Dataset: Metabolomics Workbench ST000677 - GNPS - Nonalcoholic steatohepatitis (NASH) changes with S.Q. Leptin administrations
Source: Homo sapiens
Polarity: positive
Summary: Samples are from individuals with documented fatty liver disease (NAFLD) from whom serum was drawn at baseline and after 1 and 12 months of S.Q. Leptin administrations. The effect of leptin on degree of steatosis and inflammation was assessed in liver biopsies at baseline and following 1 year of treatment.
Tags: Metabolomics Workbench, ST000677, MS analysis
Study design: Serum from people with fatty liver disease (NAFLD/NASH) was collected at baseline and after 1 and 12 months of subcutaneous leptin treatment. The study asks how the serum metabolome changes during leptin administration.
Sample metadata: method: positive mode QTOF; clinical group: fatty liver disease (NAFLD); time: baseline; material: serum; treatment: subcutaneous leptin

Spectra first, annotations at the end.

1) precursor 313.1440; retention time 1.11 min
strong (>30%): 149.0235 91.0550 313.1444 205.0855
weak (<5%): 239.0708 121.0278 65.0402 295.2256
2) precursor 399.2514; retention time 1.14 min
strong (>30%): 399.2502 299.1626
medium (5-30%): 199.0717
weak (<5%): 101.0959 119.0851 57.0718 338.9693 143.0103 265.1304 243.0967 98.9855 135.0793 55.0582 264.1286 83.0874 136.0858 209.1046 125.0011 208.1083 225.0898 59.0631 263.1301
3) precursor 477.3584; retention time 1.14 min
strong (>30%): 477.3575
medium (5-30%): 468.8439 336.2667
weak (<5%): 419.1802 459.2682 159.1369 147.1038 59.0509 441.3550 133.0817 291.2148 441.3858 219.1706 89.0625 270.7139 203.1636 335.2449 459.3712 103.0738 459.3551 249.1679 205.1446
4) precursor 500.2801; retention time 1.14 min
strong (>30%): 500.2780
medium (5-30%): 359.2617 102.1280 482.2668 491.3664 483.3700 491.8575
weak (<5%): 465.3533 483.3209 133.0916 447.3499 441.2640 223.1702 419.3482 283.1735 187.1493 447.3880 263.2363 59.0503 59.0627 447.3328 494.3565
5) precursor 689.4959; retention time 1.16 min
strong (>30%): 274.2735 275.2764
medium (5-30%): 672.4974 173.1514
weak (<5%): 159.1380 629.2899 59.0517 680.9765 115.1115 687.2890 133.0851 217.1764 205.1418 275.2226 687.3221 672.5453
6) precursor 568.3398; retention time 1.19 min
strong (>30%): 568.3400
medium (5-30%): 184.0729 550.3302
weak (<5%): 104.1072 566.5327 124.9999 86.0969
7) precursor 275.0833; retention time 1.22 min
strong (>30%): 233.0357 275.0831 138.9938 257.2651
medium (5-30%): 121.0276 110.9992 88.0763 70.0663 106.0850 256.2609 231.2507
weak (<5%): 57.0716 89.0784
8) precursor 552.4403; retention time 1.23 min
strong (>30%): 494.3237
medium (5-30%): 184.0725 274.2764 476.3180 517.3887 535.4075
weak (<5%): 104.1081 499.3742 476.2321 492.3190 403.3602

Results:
1 (313.1440): Composition C19H21O4+; not identified further. Class: Benzene and substituted derivatives.
Peak assignments: 91.0550 = C7H7+; 149.0235 = C8H5O3+; 205.0855 = C12H13O3+; 239.0708 = C15H11O3+; 313.1444 = precursor
2 (399.2514): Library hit: Tri(butoxyethyl)phosphate; C18H39O7P; [M+H]+; CCCCOCCOP(=O)(OCCOCCCC)OCCOCCCC. The spectrum does not separate it from CCCCOC(C)OP(=O)(OC(C)OCCCC)OC(C)OCCCC. Class: Organic acids and derivatives > Organic phosphoric acids and derivatives.
Peak assignments: 98.9855 = H4O4P+; 101.0959 = C6H13O+; 125.0011 = C2H6O4P+; 143.0103 = C2H8O5P+; 199.0717 = C6H16O5P+; 225.0898 = C8H18O5P+; 299.1626 = C12H28O6P+; 399.2502 = precursor
3 (477.3584): Unknown.
4 (500.2801): Lipid: LPE 20:5 (C25H42NO7P, [M+H]+).
Peak assignments: 59.0503 = C3H7O+; 102.1280 = C6H16N+; 187.1493 = C14H19+; 223.1702 = C14H23O2+; 263.2363 = C18H31O+; 482.2668 = C25H41NO6P+; 500.2780 = precursor
5 (689.4959): No confident match or formula.
6 (568.3398): LPC 22:6, C30H50NO7P, [M+H]+; lysophosphatidylcholine by its class-specific fragments. Double-bond position and branching are not determined.
Peak assignments: 104.1072 = C5H14NO+; 184.0729 = C5H15NO4P+; 550.3302 = C30H49NO6P+; 568.3400 = precursor
7 (275.0833): C16H16ClO2+; most likely C16H15ClO2 as [M+H]+. No structure assigned. Class: Benzene and substituted derivatives.
Structure candidates for C16H15ClO2 [M+H]+, most likely first: (4-chlorophenyl)-(4-propan-2-yloxyphenyl)methanone, CC(C)Oc1ccc(C(=O)c2ccc(Cl)cc2)cc1 (30%); (3-chlorophenyl)-(4-propan-2-yloxyphenyl)methanone, CC(C)Oc1ccc(C(=O)c2cccc(Cl)c2)cc1 (24%); (2-chlorophenyl)-(4-propan-2-yloxyphenyl)methanone, CC(C)Oc1ccc(C(=O)c2ccccc2Cl)cc1 (12%); something else (34%)
Peak assignments: 110.9992 = C6H4Cl+; 121.0276 = C7H5O2+; 138.9938 = C7H4ClO+; 233.0357 = C13H10ClO2+; 275.0831 = precursor
8 (552.4403): No confident match or formula.
